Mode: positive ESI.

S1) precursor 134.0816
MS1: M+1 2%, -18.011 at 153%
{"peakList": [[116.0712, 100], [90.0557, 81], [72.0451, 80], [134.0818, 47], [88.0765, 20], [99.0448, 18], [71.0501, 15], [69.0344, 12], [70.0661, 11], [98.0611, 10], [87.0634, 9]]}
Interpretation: Likely formula C5H11NO3 ([M+H]+, ion C5H12NO3+). (p = 0.95). RT = 11.5 min.
Assigned peaks: 134.0818 = precursor | 116.0712 = C5H10NO2+ (H2O lost) | 99.0448 = C5H7O2+ (H2O + NH3 lost) | 98.0611 = C5H8NO+ (2 H2O lost) | 90.0557 = C3H8NO2+ (C2H4O lost) | 88.0765 = C4H10NO+ (CH2O2 lost) | 72.0451 = C3H6NO+ (C2H6O2 lost) | 71.0501 = C4H7O+ (CH5NO2 lost) | 70.0661 = C4H8N+ (CH2O2 + H2O lost) | 69.0344 = C4H5O+ (CH7NO2 lost)
Structure candidates for C5H11NO3 [M+H]+, most likely first: 26% 3-amino-4,5-dihydroxypentanal, NC(CC=O)C(O)CO | 15% 3-amino-2,4-dihydroxypentanal, CC(O)C(N)C(O)C=O | 15% 2-amino-3-hydroxy-2-methylbutanoic acid, CC(O)C(C)(N)C(=O)O | 3% CC(O)C(O)C(N)C=O (in silico) | 41% not listed

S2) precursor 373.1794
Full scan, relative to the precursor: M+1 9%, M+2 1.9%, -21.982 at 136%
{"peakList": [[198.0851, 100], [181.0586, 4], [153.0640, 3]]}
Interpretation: Ion formula C12H26N6NaO6+; adduct and structure open. Class: Carboxylic acids and derivatives. (p = 0.96). RT = 12.3 min.
Assigned peaks: 198.0851 = C6H13N3NaO3+

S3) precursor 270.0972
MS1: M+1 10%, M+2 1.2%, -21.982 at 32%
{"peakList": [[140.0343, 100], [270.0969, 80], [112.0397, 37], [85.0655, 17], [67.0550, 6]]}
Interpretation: Ion formula probably C12H16NO6+. (p = 0.62). RT = 10.6 min.
Assigned peaks: 270.0969 = precursor | 140.0343 = C6H6NO3+ | 112.0397 = C5H6NO2+ | 85.0655 = C5H9O+ | 67.0550 = C5H7+

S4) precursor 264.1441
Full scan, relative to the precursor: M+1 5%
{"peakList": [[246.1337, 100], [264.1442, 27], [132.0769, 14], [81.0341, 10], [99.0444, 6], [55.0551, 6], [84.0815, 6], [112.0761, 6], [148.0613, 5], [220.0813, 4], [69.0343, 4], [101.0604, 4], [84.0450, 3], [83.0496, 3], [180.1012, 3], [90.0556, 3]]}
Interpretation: Likely formula C11H21NO6 ([M+H]+, ion C11H22NO6+). (p = 0.79). RT = 11.0 min.
Assigned peaks: 264.1442 = precursor | 246.1337 = C11H20NO5+ (H2O lost) | 220.0813 = C8H14NO6+ (C3H8 lost) | 148.0613 = C5H10NO4+ | 112.0761 = C6H10NO+ | 99.0444 = C5H7O2+ | 84.0815 = C5H10N+ | 81.0341 = C5H5O+ | 69.0343 = C4H5O+ | 55.0551 = C4H7+

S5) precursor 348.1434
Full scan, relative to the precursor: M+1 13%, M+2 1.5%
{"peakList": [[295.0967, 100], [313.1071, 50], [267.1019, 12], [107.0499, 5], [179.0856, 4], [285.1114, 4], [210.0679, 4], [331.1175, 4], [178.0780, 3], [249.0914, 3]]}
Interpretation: Likely formula C18H18O6 ([M+NH4]+, ion C18H22NO6+). (p = 0.95). RT = 10.9 min.
Assigned peaks: 331.1175 = C18H19O6+ (NH3 lost) | 313.1071 = C18H17O5+ (H2O + NH3 lost) | 295.0967 = C18H15O4+ (2 H2O + NH3 lost) | 285.1114 = C17H17O4+ (CH5NO2 lost) | 267.1019 = C17H15O3+ (CH7NO3 lost) | 179.0856 = C14H11+ | 107.0499 = C7H7O+
Structure candidates for C18H18O6 [M+NH4]+, most likely first: 9% O=C(O)CCc1ccc(O)c(-c2cc(CCC(=O)O)ccc2O)c1 | 4% 2,2-bis(3-hydroxyphenyl)hexanedioic acid, O=C(O)CCCC(C(=O)O)(c1cccc(O)c1)c1cccc(O)c1 | 3% O=C(O)CCc1cccc(O)c1-c1c(O)cccc1CCC(=O)O (in silico) | 84% not listed

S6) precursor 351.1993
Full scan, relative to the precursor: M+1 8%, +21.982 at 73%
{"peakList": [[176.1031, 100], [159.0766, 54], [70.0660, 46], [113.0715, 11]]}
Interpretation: Ion formula C12H27N6O6+; adduct and structure open. (p = 1.00). RT = 12.3 min.
Assigned peaks: 176.1031 = C6H14N3O3+ | 159.0766 = C6H11N2O3+ | 113.0715 = C5H9N2O+ | 70.0660 = C4H8N+

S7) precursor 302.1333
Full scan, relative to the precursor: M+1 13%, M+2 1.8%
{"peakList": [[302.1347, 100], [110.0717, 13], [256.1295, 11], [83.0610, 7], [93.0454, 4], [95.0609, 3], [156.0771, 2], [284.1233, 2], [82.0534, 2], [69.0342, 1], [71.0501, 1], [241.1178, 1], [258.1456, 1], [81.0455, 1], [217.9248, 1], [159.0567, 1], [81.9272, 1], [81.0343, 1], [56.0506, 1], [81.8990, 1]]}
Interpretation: Likely formula C12H19N3O6 ([M+H]+, ion C12H20N3O6+). Class: Carboxylic acids and derivatives. (p = 0.95). RT = 11.5 min.
Assigned peaks: 302.1347 = precursor | 284.1233 = C12H18N3O5+ (H2O lost) | 258.1456 = C11H20N3O4+ (CO2 lost) | 256.1295 = C11H18N3O4+ (CH2O2 lost) | 241.1178 = C11H17N2O4+ (CH3NO2 lost) | 156.0771 = C6H10N3O2+ | 110.0717 = C5H8N3+ | 95.0609 = C5H7N2+ | 93.0454 = C5H5N2+ | 83.0610 = C4H7N2+ | 81.0455 = C4H5N2+ | 71.0501 = C4H7O+ | 69.0342 = C4H5O+

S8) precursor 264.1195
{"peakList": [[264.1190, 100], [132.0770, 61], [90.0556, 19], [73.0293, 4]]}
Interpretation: Likely formula C9H17N3O6 ([M+H]+, ion C9H18N3O6+). Class: Carboxylic acids and derivatives. (p = 0.92). RT = 11.9 min.
Assigned peaks: 264.1190 = precursor | 132.0770 = C4H10N3O2+ | 90.0556 = C3H8NO2+ | 73.0293 = C3H5O2+
Structure candidates for C9H17N3O6 [M+H]+, most likely first: 35% Creatine riboside, CN(CC(=O)O)C(N)=NC1OC(CO)C(O)C1O | 3% CN(CC(=O)OC1OCC(O)C(O)C1O)C(=N)N (in silico) | 62% not listed

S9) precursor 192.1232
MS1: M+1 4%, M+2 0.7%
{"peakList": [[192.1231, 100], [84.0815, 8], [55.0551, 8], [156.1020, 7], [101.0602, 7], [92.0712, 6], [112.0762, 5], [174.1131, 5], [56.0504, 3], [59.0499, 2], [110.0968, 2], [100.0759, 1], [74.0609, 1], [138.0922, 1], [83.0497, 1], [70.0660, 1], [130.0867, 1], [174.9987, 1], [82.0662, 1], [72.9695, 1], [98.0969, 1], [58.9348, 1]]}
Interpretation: Likely formula C8H17NO4 ([M+H]+, ion C8H18NO4+). (p = 0.99). RT = 11.5 min.
Assigned peaks: 192.1231 = precursor | 174.1131 = C8H16NO3+ (H2O lost) | 156.1020 = C8H14NO2+ (2 H2O lost) | 138.0922 = C8H12NO+ (3 H2O lost) | 130.0867 = C6H12NO2+ (C2H6O2 lost) | 112.0762 = C6H10NO+ (C2H8O3 lost) | 110.0968 = C7H12N+ (CH6O4 lost) | 101.0602 = C5H9O2+ (C3H9NO2 lost) | 100.0759 = C5H10NO+ (C3H8O3 lost) | 98.0969 = C6H12N+ (C2H6O4 lost) | 92.0712 = C3H10NO2+ | 84.0815 = C5H10N+ | 83.0497 = C5H7O+ | 82.0662 = C5H8N+ | 74.0609 = C3H8NO+ | 70.0660 = C4H8N+ | 59.0499 = C3H7O+ | 56.0504 = C3H6N+ | 55.0551 = C4H7+
Structure candidates for C8H17NO4 [M+H]+, most likely first: 45% 5-(2,3-dihydroxypropylamino)pentanoic acid, O=C(O)CCCCNCC(O)CO | 5% CC(NCCCCC(=O)O)C(O)O (in silico) | 50% not listed

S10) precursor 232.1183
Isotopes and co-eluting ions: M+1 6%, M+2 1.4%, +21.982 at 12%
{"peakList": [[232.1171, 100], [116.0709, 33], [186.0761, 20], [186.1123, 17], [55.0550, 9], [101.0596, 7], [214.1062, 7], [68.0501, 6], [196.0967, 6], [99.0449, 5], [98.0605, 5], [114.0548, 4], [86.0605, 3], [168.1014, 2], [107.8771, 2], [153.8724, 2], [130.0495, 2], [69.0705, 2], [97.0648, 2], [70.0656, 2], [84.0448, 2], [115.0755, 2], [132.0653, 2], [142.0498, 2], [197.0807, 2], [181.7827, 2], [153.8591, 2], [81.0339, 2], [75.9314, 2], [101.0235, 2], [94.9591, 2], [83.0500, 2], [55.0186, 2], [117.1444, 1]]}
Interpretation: Likely formula C10H17NO5 ([M+H]+, ion C10H18NO5+). (p = 0.82). RT = 10.8 min.
Assigned peaks: 232.1171 = precursor | 197.0807 = C10H13O4+ (H2O + NH3 lost) | 196.0967 = C10H14NO3+ (2 H2O lost) | 186.1123 = C9H16NO3+ (CH2O2 lost) | 186.0761 = C8H12NO4+ (C2H6O lost) | 168.1014 = C9H14NO2+ (CH2O2 + H2O lost) | 142.0498 = C6H8NO3+ (C4H10O2 lost) | 132.0653 = C5H10NO3+ | 130.0495 = C5H8NO3+ | 116.0709 = C5H10NO2+ | 115.0755 = C6H11O2+ | 114.0548 = C5H8NO2+ | 101.0596 = C5H9O2+ | 101.0235 = C4H5O3+ | 99.0449 = C5H7O2+ | 98.0605 = C5H8NO+ | 97.0648 = C6H9O+ | 86.0605 = C4H8NO+ | 84.0448 = C4H6NO+ | 83.0500 = C5H7O+ | 81.0339 = C5H5O+ | 70.0656 = C4H8N+ | 69.0705 = C5H9+ | 68.0501 = C4H6N+ | 55.0550 = C4H7+ | 55.0186 = C3H3O+
Structure candidates for C10H17NO5 [M+H]+, most likely first: 17% CC(C)C(C(=O)O)N1CC(O)CC1C(=O)O | 5% O=C(O)CCCCN1CC(O)CC1C(=O)O (in silico) | 3% CC(C)(C)OC(=O)N1CC(O)CC1C(=O)O | 75% not listed

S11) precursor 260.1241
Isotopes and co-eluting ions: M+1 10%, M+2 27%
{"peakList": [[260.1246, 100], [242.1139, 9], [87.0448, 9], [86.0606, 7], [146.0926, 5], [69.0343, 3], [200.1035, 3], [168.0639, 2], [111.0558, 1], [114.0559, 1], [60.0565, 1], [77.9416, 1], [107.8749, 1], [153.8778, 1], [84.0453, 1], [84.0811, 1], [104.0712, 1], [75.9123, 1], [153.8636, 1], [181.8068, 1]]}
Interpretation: Likely formula C10H17N3O5 ([M+H]+, ion C10H18N3O5+). (p = 0.75). RT = 11.0 min.
Assigned peaks: 260.1246 = precursor | 242.1139 = C10H16N3O4+ (H2O lost) | 200.1035 = C8H14N3O3+ (C2H4O2 lost) | 146.0926 = C5H12N3O2+ | 114.0559 = C5H8NO2+ | 111.0558 = C5H7N2O+ | 104.0712 = C4H10NO2+ | 87.0448 = C4H7O2+ | 86.0606 = C4H8NO+ | 84.0811 = C5H10N+ | 84.0453 = C4H6NO+ | 69.0343 = C4H5O+

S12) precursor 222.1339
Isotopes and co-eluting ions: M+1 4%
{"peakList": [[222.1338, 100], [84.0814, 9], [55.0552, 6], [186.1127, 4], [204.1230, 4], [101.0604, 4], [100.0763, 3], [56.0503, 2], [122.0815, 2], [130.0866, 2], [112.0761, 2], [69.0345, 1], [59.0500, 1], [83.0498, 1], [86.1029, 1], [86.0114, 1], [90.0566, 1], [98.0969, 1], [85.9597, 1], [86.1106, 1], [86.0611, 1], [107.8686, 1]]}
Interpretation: Likely formula C9H19NO5 ([M+H]+, ion C9H20NO5+). Class: Hydroxy acids and derivatives. (p = 1.00). RT = 12.4 min.
Assigned peaks: 222.1338 = precursor | 204.1230 = C9H18NO4+ (H2O lost) | 186.1127 = C9H16NO3+ (2 H2O lost) | 130.0866 = C6H12NO2+ (C3H8O3 lost) | 122.0815 = C4H12NO3+ | 112.0761 = C6H10NO+ | 101.0604 = C5H9O2+ | 100.0763 = C5H10NO+ | 98.0969 = C6H12N+ | 86.0611 = C4H8NO+ | 84.0814 = C5H10N+ | 83.0498 = C5H7O+ | 69.0345 = C4H5O+ | 59.0500 = C3H7O+ | 56.0503 = C3H6N+ | 55.0552 = C4H7+
Structure candidates for C9H19NO5 [M+H]+, most likely first: 21% O=C(O)CCCCNCC(O)C(O)CO (in silico) | 3% O=C(O)CCCCNC(CO)(CO)CO | 76% not listed

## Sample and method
Organism: Homo sapiens
Acquired on: Thermo Q Exactive HF hybrid Orbitrap
Preparation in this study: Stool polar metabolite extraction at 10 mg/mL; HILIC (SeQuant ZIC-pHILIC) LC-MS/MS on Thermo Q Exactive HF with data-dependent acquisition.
Material: feces
Clinical group: peanut allergic
Run details: allergic infant: Allergic 8 yrs; chromatography: HILIC; SeQuant ZIC-pHILIC (150 x 2.1 mm,5um)
Study: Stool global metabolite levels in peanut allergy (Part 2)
